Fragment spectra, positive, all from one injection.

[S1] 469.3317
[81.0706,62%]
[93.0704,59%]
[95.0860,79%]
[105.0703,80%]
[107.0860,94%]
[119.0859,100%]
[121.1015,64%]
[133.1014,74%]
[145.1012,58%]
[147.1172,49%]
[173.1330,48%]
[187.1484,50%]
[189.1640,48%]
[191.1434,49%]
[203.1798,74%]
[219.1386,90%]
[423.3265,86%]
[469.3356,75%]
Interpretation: [M+H]+ of C30H44O4; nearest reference CC1(C(=O)O)CCC2(C)CCC3(C)C(=C2C1)CC(=O)C1C2(C)CCC(=O)C(C)(C)C2CCC13C, or a close isomer. CE 27.5.
Assigned peaks: 81.0706 C6H9+ | 93.0704 C7H9+ | 95.0860 C7H11+ | 105.0703 C8H9+ | 107.0860 C8H11+ | 119.0859 C9H11+ | 121.1015 C9H13+ | 133.1014 C10H13+ | 145.1012 C11H13+ | 147.1172 C11H15+ | 173.1330 C13H17+ | 187.1484 C14H19+ | 189.1640 C14H21+ | 423.3265 C29H43O2+ | 469.3356 precursor

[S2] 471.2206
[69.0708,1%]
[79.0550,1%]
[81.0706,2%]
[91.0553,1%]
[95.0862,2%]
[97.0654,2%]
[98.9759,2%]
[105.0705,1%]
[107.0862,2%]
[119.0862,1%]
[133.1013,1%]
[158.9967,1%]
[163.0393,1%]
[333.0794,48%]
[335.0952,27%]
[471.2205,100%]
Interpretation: Ion C21H36NaO10+, likely [M+Na]+ of C21H36O10; structure open. CE 27.5.
Candidates for C21H36O10 [M+Na]+, with the chance of each: CC(C)=CCCC(C)=CCOC1OC(COC2OC(CO)C(O)C2O)C(O)C(O)C1O, p=9% | Linalyl beta-vicianoside, C=CC(C)(CCC=C(C)C)OC1OC(COC2OCC(O)C(O)C2O)C(O)C(O)C1O, p=6% | C=CC(C)(CCC=C(C)C)OC1OC(COC2OC(CO)C(O)C2O)C(O)C(O)C1O, p=5% | C=CC(C)(CCC=C(C)C)OC1OC(COC2OCC(O)(CO)C2O)C(O)C(O)C1O, p=4% | none of these, p=76%
Assigned peaks: 81.0706 C6H9+ | 333.0794 C11H18NaO10+ | 335.0952 C11H20NaO10+ | 471.2205 precursor

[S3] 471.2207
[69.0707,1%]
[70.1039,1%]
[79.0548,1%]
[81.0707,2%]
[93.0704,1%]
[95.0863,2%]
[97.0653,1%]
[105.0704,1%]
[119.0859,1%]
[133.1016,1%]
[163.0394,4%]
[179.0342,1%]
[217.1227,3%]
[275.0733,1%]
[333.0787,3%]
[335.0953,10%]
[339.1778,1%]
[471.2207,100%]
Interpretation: Ion C21H36NaO10+, likely [M+Na]+ of C21H36O10; structure open. CE 27.5.
Candidates for C21H36O10 [M+Na]+, with the chance of each: CC(C)=CCCC(C)=CCOC1OC(COC2OC(CO)C(O)C2O)C(O)C(O)C1O, p=7% | Acuminoside, CC(C)=CCCC(C)=CCOC1OC(COC2OCC(O)(CO)C2O)C(O)C(O)C1O, p=6% | none of these, p=87%
Assigned peaks: 69.0707 C5H9+ | 79.0548 C6H7+ | 81.0707 C6H9+ | 93.0704 C7H9+ | 95.0863 C7H11+ | 97.0653 C6H9O+ | 105.0704 C8H9+ | 119.0859 C9H11+ | 133.1016 C10H13+ | 163.0394 C9H7O3+ | 179.0342 C9H7O4+ | 217.1227 C14H17O2+ | 275.0733 C9H16NaO8+ | 333.0787 C11H18NaO10+ | 335.0953 C11H20NaO10+ | 339.1778 C16H28NaO6+ | 471.2207 precursor

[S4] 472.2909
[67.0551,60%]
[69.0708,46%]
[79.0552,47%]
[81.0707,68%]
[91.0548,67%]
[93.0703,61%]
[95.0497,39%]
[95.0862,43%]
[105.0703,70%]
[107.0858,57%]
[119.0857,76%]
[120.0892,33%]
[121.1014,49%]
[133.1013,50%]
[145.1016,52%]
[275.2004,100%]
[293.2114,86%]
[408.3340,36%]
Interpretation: Ion C24H42NO8+, likely [M+NH4]+ of C24H38O8; structure open. CE 27.5.
Assigned peaks: 67.0551 C5H7+ | 69.0708 C5H9+ | 79.0552 C6H7+ | 81.0707 C6H9+ | 91.0548 C7H7+ | 93.0703 C7H9+ | 95.0497 C6H7O+ | 95.0862 C7H11+ | 105.0703 C8H9+ | 107.0858 C8H11+ | 119.0857 C9H11+ | 121.1014 C9H13+ | 133.1013 C10H13+ | 145.1016 C11H13+ | 275.2004 C18H27O2+ | 293.2114 C18H29O3+

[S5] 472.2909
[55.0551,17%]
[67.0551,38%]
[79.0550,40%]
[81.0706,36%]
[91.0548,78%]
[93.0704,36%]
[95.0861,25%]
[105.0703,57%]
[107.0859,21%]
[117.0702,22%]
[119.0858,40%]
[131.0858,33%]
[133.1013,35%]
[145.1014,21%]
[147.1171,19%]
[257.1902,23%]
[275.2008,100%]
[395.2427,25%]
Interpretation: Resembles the [M+NH4]+ spectrum of a known compound (C=C1C(OC2OC(CO)C(O)C(O)C2O)CC2C(C)(C)C(O)CCC2(C)C1CCC(C)=CCO, m/z 502.3374); the precursor differs by -C2H6. 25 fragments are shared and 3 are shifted. That gives C24H38O8 ([M+NH4]+). The scaffold is a hypothesis. CE 27.5.
Assigned peaks: 55.0551 C4H7+ | 67.0551 C5H7+ | 79.0550 C6H7+ | 81.0706 C6H9+ | 91.0548 C7H7+ | 93.0704 C7H9+ | 95.0861 C7H11+ | 105.0703 C8H9+ | 107.0859 C8H11+ | 117.0702 C9H9+ | 119.0858 C9H11+ | 131.0858 C10H11+ | 133.1013 C10H13+ | 145.1014 C11H13+ | 147.1171 C11H15+

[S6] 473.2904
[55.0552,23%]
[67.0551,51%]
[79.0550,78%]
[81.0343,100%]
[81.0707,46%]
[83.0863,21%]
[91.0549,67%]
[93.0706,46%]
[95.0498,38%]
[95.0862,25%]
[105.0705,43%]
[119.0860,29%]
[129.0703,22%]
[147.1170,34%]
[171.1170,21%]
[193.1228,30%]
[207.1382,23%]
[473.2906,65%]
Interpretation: Composition C28H41O6+; not identified further. CE 27.5.
Assigned peaks: 55.0552 C4H7+ | 67.0551 C5H7+ | 79.0550 C6H7+ | 81.0343 C5H5O+ | 81.0707 C6H9+ | 83.0863 C6H11+ | 91.0549 C7H7+ | 93.0706 C7H9+ | 95.0498 C6H7O+ | 95.0862 C7H11+ | 105.0705 C8H9+ | 119.0860 C9H11+ | 129.0703 C10H9+ | 147.1170 C11H15+ | 171.1170 C13H15+ | 193.1228 C12H17O2+ | 207.1382 C13H19O2+ | 473.2906 precursor

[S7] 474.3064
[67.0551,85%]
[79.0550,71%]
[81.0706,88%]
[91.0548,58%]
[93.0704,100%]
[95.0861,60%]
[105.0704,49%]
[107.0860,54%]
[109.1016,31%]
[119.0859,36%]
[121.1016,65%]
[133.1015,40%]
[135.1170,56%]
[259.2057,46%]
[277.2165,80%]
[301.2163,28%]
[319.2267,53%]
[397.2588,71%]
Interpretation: Ion C24H44NO8+, likely [M+NH4]+ of C24H40O8; structure open. CE 27.5.
Assigned peaks: 67.0551 C5H7+ | 79.0550 C6H7+ | 81.0706 C6H9+ | 91.0548 C7H7+ | 93.0704 C7H9+ | 95.0861 C7H11+ | 105.0704 C8H9+ | 107.0860 C8H11+ | 109.1016 C8H13+ | 119.0859 C9H11+ | 121.1016 C9H13+ | 133.1015 C10H13+ | 135.1170 C10H15+ | 259.2057 C18H27O+ | 277.2165 C18H29O2+ | 397.2588 C22H37O6+

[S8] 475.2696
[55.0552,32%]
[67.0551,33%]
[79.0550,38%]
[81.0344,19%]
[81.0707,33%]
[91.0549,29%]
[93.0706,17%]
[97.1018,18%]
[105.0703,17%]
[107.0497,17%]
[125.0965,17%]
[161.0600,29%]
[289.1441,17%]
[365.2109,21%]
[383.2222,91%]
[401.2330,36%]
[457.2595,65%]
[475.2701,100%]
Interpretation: Composition C27H39O7+; not identified further. CE 27.5.
Assigned peaks: 55.0552 C4H7+ | 67.0551 C5H7+ | 79.0550 C6H7+ | 81.0344 C5H5O+ | 81.0707 C6H9+ | 91.0549 C7H7+ | 93.0706 C7H9+ | 97.1018 C7H13+ | 105.0703 C8H9+ | 107.0497 C7H7O+ | 125.0965 C8H13O+ | 161.0600 C10H9O2+ | 289.1441 C17H21O4+ | 365.2109 C24H29O3+ | 383.2222 C24H31O4+ | 401.2330 C24H33O5+ | 457.2595 C27H37O6+ | 475.2701 precursor

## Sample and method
Organism listed for the study: Nyssa sinensis
Mass spectrometer: Q Exactive
Data set: Reference metabolome of Nyssa sinensis, several tissues, redundant spectra removed
